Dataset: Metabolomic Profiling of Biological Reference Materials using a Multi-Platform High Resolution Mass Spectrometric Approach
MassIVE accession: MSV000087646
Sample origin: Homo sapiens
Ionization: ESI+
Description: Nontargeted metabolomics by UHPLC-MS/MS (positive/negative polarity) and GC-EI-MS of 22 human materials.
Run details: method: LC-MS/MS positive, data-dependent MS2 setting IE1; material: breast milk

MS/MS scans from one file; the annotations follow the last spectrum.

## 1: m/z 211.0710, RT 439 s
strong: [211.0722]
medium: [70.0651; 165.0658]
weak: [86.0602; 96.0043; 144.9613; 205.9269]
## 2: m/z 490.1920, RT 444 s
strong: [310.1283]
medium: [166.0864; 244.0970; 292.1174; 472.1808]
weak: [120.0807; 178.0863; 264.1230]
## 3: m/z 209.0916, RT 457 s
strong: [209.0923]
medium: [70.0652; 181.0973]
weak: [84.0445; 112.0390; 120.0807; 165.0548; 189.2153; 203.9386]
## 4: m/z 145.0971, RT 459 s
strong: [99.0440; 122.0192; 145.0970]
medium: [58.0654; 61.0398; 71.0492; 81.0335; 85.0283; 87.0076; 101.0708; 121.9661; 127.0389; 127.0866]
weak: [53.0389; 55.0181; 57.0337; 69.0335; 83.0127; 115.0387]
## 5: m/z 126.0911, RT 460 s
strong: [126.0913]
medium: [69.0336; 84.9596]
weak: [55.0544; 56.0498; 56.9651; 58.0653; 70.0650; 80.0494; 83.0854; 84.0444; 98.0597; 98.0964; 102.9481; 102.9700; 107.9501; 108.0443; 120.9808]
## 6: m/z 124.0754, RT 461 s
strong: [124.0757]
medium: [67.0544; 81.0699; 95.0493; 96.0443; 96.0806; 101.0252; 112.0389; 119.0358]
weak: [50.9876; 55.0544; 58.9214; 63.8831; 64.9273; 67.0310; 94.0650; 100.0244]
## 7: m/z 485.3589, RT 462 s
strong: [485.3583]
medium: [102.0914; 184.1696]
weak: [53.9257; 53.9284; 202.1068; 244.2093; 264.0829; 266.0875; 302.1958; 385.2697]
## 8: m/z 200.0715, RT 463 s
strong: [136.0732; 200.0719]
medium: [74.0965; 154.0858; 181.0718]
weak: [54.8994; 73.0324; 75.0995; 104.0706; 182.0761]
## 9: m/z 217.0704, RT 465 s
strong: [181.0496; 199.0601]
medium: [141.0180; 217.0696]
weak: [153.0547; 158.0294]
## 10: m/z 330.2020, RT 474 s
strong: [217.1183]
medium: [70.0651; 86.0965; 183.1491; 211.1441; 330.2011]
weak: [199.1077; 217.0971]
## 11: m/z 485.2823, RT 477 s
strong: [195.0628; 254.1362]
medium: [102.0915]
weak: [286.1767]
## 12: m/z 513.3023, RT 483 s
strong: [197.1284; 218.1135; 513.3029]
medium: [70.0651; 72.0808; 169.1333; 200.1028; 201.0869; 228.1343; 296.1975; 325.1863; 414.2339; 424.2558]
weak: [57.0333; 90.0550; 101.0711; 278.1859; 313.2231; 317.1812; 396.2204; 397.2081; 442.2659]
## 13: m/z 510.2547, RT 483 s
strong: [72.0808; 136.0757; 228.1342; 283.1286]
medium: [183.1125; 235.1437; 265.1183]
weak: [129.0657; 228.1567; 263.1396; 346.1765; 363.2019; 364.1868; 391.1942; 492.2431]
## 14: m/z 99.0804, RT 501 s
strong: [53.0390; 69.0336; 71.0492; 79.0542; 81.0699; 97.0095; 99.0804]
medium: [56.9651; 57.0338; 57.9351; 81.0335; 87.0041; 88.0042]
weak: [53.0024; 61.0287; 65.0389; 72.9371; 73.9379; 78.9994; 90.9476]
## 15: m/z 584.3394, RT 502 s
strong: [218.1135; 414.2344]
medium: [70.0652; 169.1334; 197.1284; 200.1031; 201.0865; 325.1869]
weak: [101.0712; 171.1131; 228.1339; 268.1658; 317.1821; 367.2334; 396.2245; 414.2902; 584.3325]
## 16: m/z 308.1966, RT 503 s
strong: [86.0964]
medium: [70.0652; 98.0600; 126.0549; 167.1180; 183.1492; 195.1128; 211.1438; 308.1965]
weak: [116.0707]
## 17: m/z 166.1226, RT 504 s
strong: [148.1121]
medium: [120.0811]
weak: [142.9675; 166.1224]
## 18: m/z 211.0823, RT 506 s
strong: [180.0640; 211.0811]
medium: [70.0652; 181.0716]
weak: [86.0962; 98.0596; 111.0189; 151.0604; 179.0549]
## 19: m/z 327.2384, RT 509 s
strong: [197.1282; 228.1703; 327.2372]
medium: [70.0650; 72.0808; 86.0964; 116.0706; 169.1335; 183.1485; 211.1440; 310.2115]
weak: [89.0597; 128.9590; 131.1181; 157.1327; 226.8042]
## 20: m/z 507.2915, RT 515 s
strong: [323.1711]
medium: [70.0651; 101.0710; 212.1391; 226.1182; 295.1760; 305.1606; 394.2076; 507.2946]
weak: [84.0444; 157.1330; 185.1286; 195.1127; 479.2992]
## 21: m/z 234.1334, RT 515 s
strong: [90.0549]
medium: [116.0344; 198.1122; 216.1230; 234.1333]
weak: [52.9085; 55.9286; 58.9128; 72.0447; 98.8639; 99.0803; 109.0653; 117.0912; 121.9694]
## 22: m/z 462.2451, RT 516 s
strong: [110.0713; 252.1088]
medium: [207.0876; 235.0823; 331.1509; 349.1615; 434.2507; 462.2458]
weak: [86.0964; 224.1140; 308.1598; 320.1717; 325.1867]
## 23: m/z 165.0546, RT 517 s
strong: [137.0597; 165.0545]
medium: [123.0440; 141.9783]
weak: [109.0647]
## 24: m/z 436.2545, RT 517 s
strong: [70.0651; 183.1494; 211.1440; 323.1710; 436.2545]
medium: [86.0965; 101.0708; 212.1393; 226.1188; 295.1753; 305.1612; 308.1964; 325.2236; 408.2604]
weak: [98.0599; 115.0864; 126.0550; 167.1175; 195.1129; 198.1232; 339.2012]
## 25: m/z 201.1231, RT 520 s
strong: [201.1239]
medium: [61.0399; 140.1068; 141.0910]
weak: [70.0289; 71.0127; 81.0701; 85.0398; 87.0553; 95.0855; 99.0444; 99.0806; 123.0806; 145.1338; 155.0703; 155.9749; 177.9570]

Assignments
1 (211.0710): Likely formula C9H10N2O4 ([M+H]+, ion C9H11N2O4+). Likely class: Carboxylic acids and derivatives.
Annotated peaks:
  70.0651 = C4H8N+ (C5H3NO4 lost)
  86.0602 = C4H8NO+ (C5H3NO3 lost)
  165.0658 = C8H9N2O2+ (CH2O2 lost)
  211.0722 = C9H11N2O4+ (precursor)
2 (490.1920): Ion formula C21H32NO12+; adduct and structure open.
Annotated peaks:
  120.0807 = C8H10N+
  166.0864 = C9H12NO2+
  178.0863 = C10H12NO2+
  244.0970 = C14H14NO3+
  264.1230 = C14H18NO4+
  292.1174 = C15H18NO5+ (C6H14O7 lost)
  310.1283 = C15H20NO6+ (C6H12O6 lost)
  472.1808 = C21H30NO11+ (H2O lost)
3 (209.0916): Ion formula C10H13N2O3+; adduct and structure open. Likely class: Carboxylic acids and derivatives.
Annotated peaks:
  70.0652 = C4H8N+ (C6H5NO3 lost)
  84.0445 = C4H6NO+ (C6H7NO2 lost)
  112.0390 = C5H6NO2+ (C5H7NO lost)
  120.0807 = C8H10N+ (C2H3NO3 lost)
  165.0548 = C9H9O3+ (CH4N2 lost)
  181.0973 = C9H13N2O2+ (CO lost)
  209.0923 = C10H13N2O3+ (precursor)
Chance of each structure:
  1,7-diazatricyclo[7.3.0.03,7]dodecane-2,6,8-trione, O=C1C2CCC(=O)N2C(=O)C2CCCN12 as [M+H]+: 0.21
  Cyclo(Pro-Glu), O=C(O)CCC1NC(=O)C2CCCN2C1=O as [M+H-H2O]+: 0.10
  PyroGlu-Pro, O=C1CCC(C(=O)N2CCCC2C(=O)O)N1 as [M+H-H2O]+: 0.06
  not listed: 0.63
4 (145.0971): Ion formula C6H13N2O2+; adduct and structure open.
Annotated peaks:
  53.0389 = C4H5+ (C2H8N2O2 lost)
  55.0181 = C3H3O+ (C3H10N2O lost)
  57.0337 = C3H5O+ (C3H8N2O lost)
  58.0654 = C3H8N+ (C3H5NO2 lost)
  69.0335 = C4H5O+ (C2H8N2O lost)
  71.0492 = C4H7O+ (C2H6N2O lost)
  81.0335 = C5H5O+ (CH8N2O lost)
  85.0283 = C4H5O2+ (C2H8N2 lost)
  99.0440 = C5H7O2+ (CH6N2 lost)
  101.0708 = C4H9N2O+ (C2H4O lost)
  127.0866 = C6H11N2O+ (H2O lost)
  145.0970 = C6H13N2O2+ (precursor)
5 (126.0911): Ion formula C7H12NO+; adduct and structure open.
Annotated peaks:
  55.0544 = C4H7+ (C3H5NO lost)
  56.0498 = C3H6N+ (C4H6O lost)
  58.0653 = C3H8N+ (C4H4O lost)
  69.0336 = C4H5O+ (C3H7N lost)
  70.0650 = C4H8N+ (C3H4O lost)
  80.0494 = C5H6N+ (C2H6O lost)
  83.0854 = C6H11+ (HNCO lost)
  84.0444 = C4H6NO+ (C3H6 lost)
  98.0597 = C5H8NO+ (C2H4 lost)
  98.0964 = C6H12N+ (CO lost)
  126.0913 = C7H12NO+ (precursor)
6 (124.0754): Likely formula C7H9NO ([M+H]+, ion C7H10NO+).
Annotated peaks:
  55.0544 = C4H7+ (C3H3NO lost)
  67.0544 = C5H7+ (C2H3NO lost)
  81.0699 = C6H9+ (HNCO lost)
  94.0650 = C6H8N+ (CH2O lost)
  95.0493 = C6H7O+ (CH3N lost)
  96.0443 = C5H6NO+ (C2H4 lost)
  96.0806 = C6H10N+ (CO lost)
  124.0757 = C7H10NO+ (precursor)
Chance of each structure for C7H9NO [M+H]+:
  1-Ethyl-1H-pyrrole-2-carbaldehyde, CCn1cccc1C=O: 0.36
  2,3,4,5-tetrahydropyrano[2,3-c]pyrrole, C1=NCC2=C1OCCC2: 0.04
  not listed: 0.60
7 (485.3589): Likely formula C26H48N2O6 ([M+H]+, ion C26H49N2O6+).
Annotated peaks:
  102.0914 = C5H12NO+
  184.1696 = C11H22NO+
  202.1068 = C9H16NO4+
  302.1958 = C15H28NO5+ (C11H21NO lost)
  385.2697 = C20H37N2O5+ (C6H12O lost)
  485.3583 = C26H49N2O6+ (precursor)
Chance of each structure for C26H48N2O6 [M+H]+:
  CC1(C)CC(OC(=O)CCC(=O)OC2CC(C)(C)N(CCO)C(C)(C)C2)CC(C)(C)N1CCO: 0.49
  CCON1C(C)(C)CC(OC(=O)CCC(=O)OC2CC(C)(C)N(OCC)C(C)(C)C2)CC1(C)C: 0.05
  not listed: 0.46
8 (200.0715): Likely formula C7H15NO2S ([M+Na]+, ion C7H15NNaO2S+). This ion alone may not settle the call.
Annotated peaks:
  74.0965 = C4H12N+ (C3H3NaO2S lost)
  104.0706 = C4H10NO2+ (C3H5NaS lost)
  136.0732 = C6H11NNaO+ (CH4OS lost)
  200.0719 = C7H15NNaO2S+ (precursor)
9 (217.0704): Likely formula C9H12O6 ([M+H]+, ion C9H13O6+).
Annotated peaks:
  141.0180 = C6H5O4+ (C3H8O2 lost)
  153.0547 = C8H9O3+ (CH2O2 + H2O lost)
  181.0496 = C9H9O4+ (2 H2O lost)
  199.0601 = C9H11O5+ (H2O lost)
  217.0696 = C9H13O6+ (precursor)
10 (330.2020): Likely formula C15H27N3O5 ([M+H]+, ion C15H28N3O5+). Likely class: Carboxylic acids and derivatives.
Annotated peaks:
  70.0651 = C4H8N+
  86.0965 = C5H12N+
  183.1491 = C10H19N2O+ (C5H9NO4 lost)
  199.1077 = C9H15N2O3+ (C6H13NO2 lost)
  211.1441 = C11H19N2O2+ (C4H9NO3 lost)
  217.0971 = C12H13N2O2+ (C3H15NO3 lost)
  217.1183 = C9H17N2O4+ (C6H11NO lost)
  330.2011 = C15H28N3O5+ (precursor)
Chance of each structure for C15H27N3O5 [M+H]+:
  Ile-Pro-Thr, CCC(C)C(N)C(=O)N1CCCC1C(=O)NC(C(=O)O)C(C)O: 0.30
  Leu-Pro-Thr, CC(C)CC(N)C(=O)N1CCCC1C(=O)NC(C(=O)O)C(C)O: 0.17
  not listed: 0.53
11 (485.2823): Ion formula C22H42N2NaO8+; adduct and structure open. Likely class: Fatty Acyls.
Annotated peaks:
  102.0915 = C5H12NO+
  195.0628 = C8H12NaO4+
  254.1362 = C11H21NNaO4+
12 (513.3023): Likely formula C23H40N6O7 ([M+H]+, ion C23H41N6O7+).
Annotated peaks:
  57.0333 = C3H5O+
  70.0651 = C4H8N+
  72.0808 = C4H10N+
  90.0550 = C3H8NO2+
  101.0711 = C4H9N2O+
  169.1333 = C9H17N2O+
  197.1284 = C10H17N2O2+
  200.1028 = C8H14N3O3+
  201.0869 = C8H13N2O4+
  218.1135 = C8H16N3O4+
  228.1343 = C10H18N3O3+
  278.1859 = C15H24N3O2+
  296.1975 = C15H26N3O3+
  313.2231 = C15H29N4O3+
  317.1812 = C13H25N4O5+ (C10H16N2O2 lost)
  325.1863 = C15H25N4O4+ (C8H16N2O3 lost)
  397.2081 = C18H29N4O6+ (C5H12N2O lost)
  414.2339 = C18H32N5O6+ (C5H9NO lost)
  424.2558 = C20H34N5O5+ (C3H7NO2 lost)
  442.2659 = C20H36N5O6+ (C3H5NO lost)
  513.3029 = C23H41N6O7+ (precursor)
Chance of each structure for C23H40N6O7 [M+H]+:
  CC(NC(=O)C(CCC(N)=O)NC(=O)C(NC(=O)C1CCCN1C(=O)C(N)C(C)C)C(C)C)C(=O)O (in silico): 0.21
  not listed: 0.79
13 (510.2547): Likely formula C23H35N5O8 ([M+H]+, ion C23H36N5O8+).
Annotated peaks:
  72.0808 = C4H10N+
  129.0657 = C5H9N2O2+
  136.0757 = C8H10NO+
  183.1125 = C9H15N2O2+
  228.1342 = C10H18N3O3+
  235.1437 = C13H19N2O2+
  263.1396 = C14H19N2O3+
  265.1183 = C13H17N2O4+
  283.1286 = C13H19N2O5+
  346.1765 = C18H24N3O4+ (C5H12N2O4 lost)
  364.1868 = C18H26N3O5+ (C5H10N2O3 lost)
Chance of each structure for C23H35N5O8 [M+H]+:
  CC(C)C(NC(=O)C(N)CCC(N)=O)C(=O)NC(Cc1ccc(O)cc1)C(=O)NC(C(=O)O)C(C)O (in silico): 0.14
  not listed: 0.86
14 (99.0804): Likely formula C6H10O ([M+H]+, ion C6H11O+).
Annotated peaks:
  53.0390 = C4H5+ (C2H6O lost)
  57.0338 = C3H5O+ (C3H6 lost)
  65.0389 = C5H5+ (CH6O lost)
  69.0336 = C4H5O+ (C2H6 lost)
  71.0492 = C4H7O+ (C2H4 lost)
  81.0699 = C6H9+ (H2O lost)
  99.0804 = C6H11O+ (precursor)
Chance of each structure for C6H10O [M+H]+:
  Cyclohexanone, O=C1CCCCC1: 0.16
  2,4-hexadien-1-ol, CC=CC=CCO: 0.13
  2,4-dimethylcyclobut-2-en-1-ol, CC1=CC(C)C1O: 0.04
  not listed: 0.67
15 (584.3394): Likely formula C26H45N7O8 ([M+H]+, ion C26H46N7O8+).
Annotated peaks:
  70.0652 = C4H8N+
  101.0712 = C4H9N2O+
  169.1334 = C9H17N2O+
  171.1131 = C8H15N2O2+
  197.1284 = C10H17N2O2+
  200.1031 = C8H14N3O3+
  201.0865 = C8H13N2O4+
  218.1135 = C8H16N3O4+
  228.1339 = C10H18N3O3+
  268.1658 = C13H22N3O3+
  317.1821 = C13H25N4O5+
  396.2245 = C18H30N5O5+ (C8H16N2O3 lost)
  414.2344 = C18H32N5O6+ (C8H14N2O2 lost)
16 (308.1966): Ion formula C16H26N3O3+; adduct and structure open. Likely class: Carboxylic acids and derivatives.
Annotated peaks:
  70.0652 = C4H8N+
  86.0964 = C5H12N+
  98.0600 = C5H8NO+
  116.0707 = C5H10NO2+ (C11H16N2O lost)
  126.0549 = C6H8NO2+ (C10H18N2O lost)
  167.1180 = C9H15N2O+ (C7H11NO2 lost)
  183.1492 = C10H19N2O+ (C6H7NO2 lost)
  195.1128 = C10H15N2O2+ (C6H11NO lost)
  211.1438 = C11H19N2O2+ (C5H7NO lost)
  308.1965 = C16H26N3O3+ (precursor)
17 (166.1226): Ion formula C10H16NO+; adduct and structure open.
Annotated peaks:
  120.0811 = C8H10N+ (C2H6O lost)
  148.1121 = C10H14N+ (H2O lost)
  166.1224 = C10H16NO+ (precursor)
18 (211.0823): Likely formula C8H10N4O3 ([M+H]+, ion C8H11N4O3+).
Annotated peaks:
  70.0652 = C4H8N+ (C4H3N3O3 lost)
  98.0596 = C5H8NO+ (C3H3N3O2 lost)
  111.0189 = C4H3N2O2+ (C4H8N2O lost)
  151.0604 = C6H7N4O+ (C2H4O2 lost)
  180.0640 = C7H8N4O2+•
  181.0716 = C7H9N4O2+ (CH2O lost)
  211.0811 = C8H11N4O3+ (precursor)
Chance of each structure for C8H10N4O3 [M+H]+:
  COn1c(=O)c2c(ncn2C)n(C)c1=O (in silico): 0.15
  1-methoxy-3,8-dimethyl-7H-purine-2,6-dione, COn1c(=O)c2[nH]c(C)nc2n(C)c1=O: 0.07
  6-methoxy-1,4-dimethylpyrazolo[4,5-d]pyrimidine-5,7-dione, COn1c(=O)c2c(cnn2C)n(C)c1=O: 0.05
  not listed: 0.73
19 (327.2384): Likely formula C16H30N4O3 ([M+H]+, ion C16H31N4O3+).
Annotated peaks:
  70.0650 = C4H8N+
  72.0808 = C4H10N+
  86.0964 = C5H12N+
  116.0706 = C5H10NO2+
  131.1181 = C6H15N2O+ (C10H16N2O2 lost)
  157.1327 = C8H17N2O+ (C8H14N2O2 lost)
  169.1335 = C9H17N2O+ (C7H14N2O2 lost)
  183.1485 = C10H19N2O+ (C6H12N2O2 lost)
  197.1282 = C10H17N2O2+ (C6H14N2O lost)
  211.1440 = C11H19N2O2+ (C5H12N2O lost)
  228.1703 = C11H22N3O2+ (C5H9NO lost)
  310.2115 = C16H28N3O3+ (NH3 lost)
  327.2372 = C16H31N4O3+ (precursor)
Chance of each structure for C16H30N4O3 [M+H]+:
  CCC(C)C(NC(=O)C1CCCN1C(=O)C(N)C(C)C)C(N)=O (in silico): 0.08
  CC(C)CC(NC(=O)C1CCCN1C(=O)C(N)C(C)C)C(N)=O (in silico): 0.07
  not listed: 0.85
20 (507.2915): Likely formula C24H38N6O6 ([M+H]+, ion C24H39N6O6+). Likely class: Carboxylic acids and derivatives.
Annotated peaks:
  70.0651 = C4H8N+
  84.0444 = C4H6NO+
  101.0710 = C4H9N2O+
  157.1330 = C8H17N2O+
  185.1286 = C9H17N2O2+
  195.1127 = C10H15N2O2+
  212.1391 = C10H18N3O2+
  226.1182 = C10H16N3O3+
  295.1760 = C14H23N4O3+
  305.1606 = C15H21N4O3+
  323.1711 = C15H23N4O4+ (C9H16N2O2 lost)
  394.2076 = C18H28N5O5+ (C6H11NO lost)
  479.2992 = C23H39N6O5+ (CO lost)
  507.2946 = C24H39N6O6+ (precursor)
21 (234.1334): Likely formula C10H19NO5 ([M+H]+, ion C10H20NO5+).
Annotated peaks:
  72.0447 = C3H6NO+ (C7H14O4 lost)
  90.0549 = C3H8NO2+ (C7H12O3 lost)
  99.0803 = C6H11O+ (C4H9NO4 lost)
  109.0653 = C7H9O+ (C3H11NO4 lost)
  116.0344 = C4H6NO3+ (C6H14O2 lost)
  117.0912 = C6H13O2+ (C4H7NO3 lost)
  198.1122 = C10H16NO3+ (2 H2O lost)
  216.1230 = C10H18NO4+ (H2O lost)
  234.1333 = C10H20NO5+ (precursor)
Chance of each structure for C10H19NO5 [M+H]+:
  CC(O)C(C)(C)C(O)C(=O)NCCC(=O)O: 0.20
  CCC(C)(CO)C(O)C(=O)NCCC(=O)O (in silico): 0.10
  CC(C)(CCO)C(O)C(=O)NCCC(=O)O: 0.03
  not listed: 0.67
22 (462.2451): Likely formula C21H31N7O5 ([M+H]+, ion C21H32N7O5+).
Annotated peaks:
  86.0964 = C5H12N+
  110.0713 = C5H8N3+
  207.0876 = C9H11N4O2+
  224.1140 = C9H14N5O2+
  235.0823 = C10H11N4O3+
  252.1088 = C10H14N5O3+
  308.1598 = C15H22N3O4+ (C6H10N4O lost)
  320.1717 = C15H22N5O3+ (C6H10N2O2 lost)
  325.1867 = C15H25N4O4+ (C6H7N3O lost)
  331.1509 = C15H19N6O3+ (C6H13NO2 lost)
  349.1615 = C15H21N6O4+ (C6H11NO lost)
  434.2507 = C20H32N7O4+ (CO lost)
  462.2458 = C21H32N7O5+ (precursor)
Chance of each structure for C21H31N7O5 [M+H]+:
  CCC(C)C1NC(=O)C2CCCN2C(=O)C(CC(N)=O)NC(=O)C(Cc2cnc[nH]2)NC1=O (in silico): 0.12
  not listed: 0.88
23 (165.0546): Ion formula C9H9O3+; adduct and structure open.
Annotated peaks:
  109.0647 = C7H9O+ (C2O2 lost)
  123.0440 = C7H7O2+ (C2H2O lost)
  137.0597 = C8H9O2+ (CO lost)
  165.0545 = C9H9O3+ (precursor)
24 (436.2545): Likely formula C21H33N5O5 ([M+H]+, ion C21H34N5O5+).
Annotated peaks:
  70.0651 = C4H8N+
  86.0965 = C5H12N+
  98.0599 = C5H8NO+
  101.0708 = C4H9N2O+
  115.0864 = C5H11N2O+
  126.0550 = C6H8NO2+
  167.1175 = C9H15N2O+
  183.1494 = C10H19N2O+
  195.1129 = C10H15N2O2+
  198.1232 = C9H16N3O2+
  211.1440 = C11H19N2O2+
  212.1393 = C10H18N3O2+
  226.1188 = C10H16N3O3+
  295.1753 = C14H23N4O3+ (C7H11NO2 lost)
  305.1612 = C15H21N4O3+ (C6H13NO2 lost)
  308.1964 = C16H26N3O3+ (C5H8N2O2 lost)
  323.1710 = C15H23N4O4+ (C6H11NO lost)
  325.2236 = C16H29N4O3+ (C5H5NO2 lost)
  408.2604 = C20H34N5O4+ (CO lost)
  436.2545 = C21H34N5O5+ (precursor)
25 (201.1231): Ion formula C9H17N2O3+; adduct and structure open.
Annotated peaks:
  70.0289 = C3H4NO+ (C6H13NO2 lost)
  71.0127 = C3H3O2+ (C6H14N2O lost)
  81.0701 = C6H9+ (C3H8N2O3 lost)
  85.0398 = C3H5N2O+ (C6H12O2 lost)
  87.0553 = C3H7N2O+ (C6H10O2 lost)
  95.0855 = C7H11+ (C2H6N2O3 lost)
  99.0444 = C5H7O2+ (C4H10N2O lost)
  99.0806 = C6H11O+ (C3H6N2O2 lost)
  123.0806 = C8H11O+ (CH6N2O2 lost)
  140.1068 = C8H14NO+ (CH3NO2 lost)
  141.0910 = C8H13O2+ (CH4N2O lost)
  145.1338 = C7H17N2O+ (C2O2 lost)
  155.0703 = C8H11O3+ (CH6N2 lost)
  201.1239 = C9H17N2O3+ (precursor)
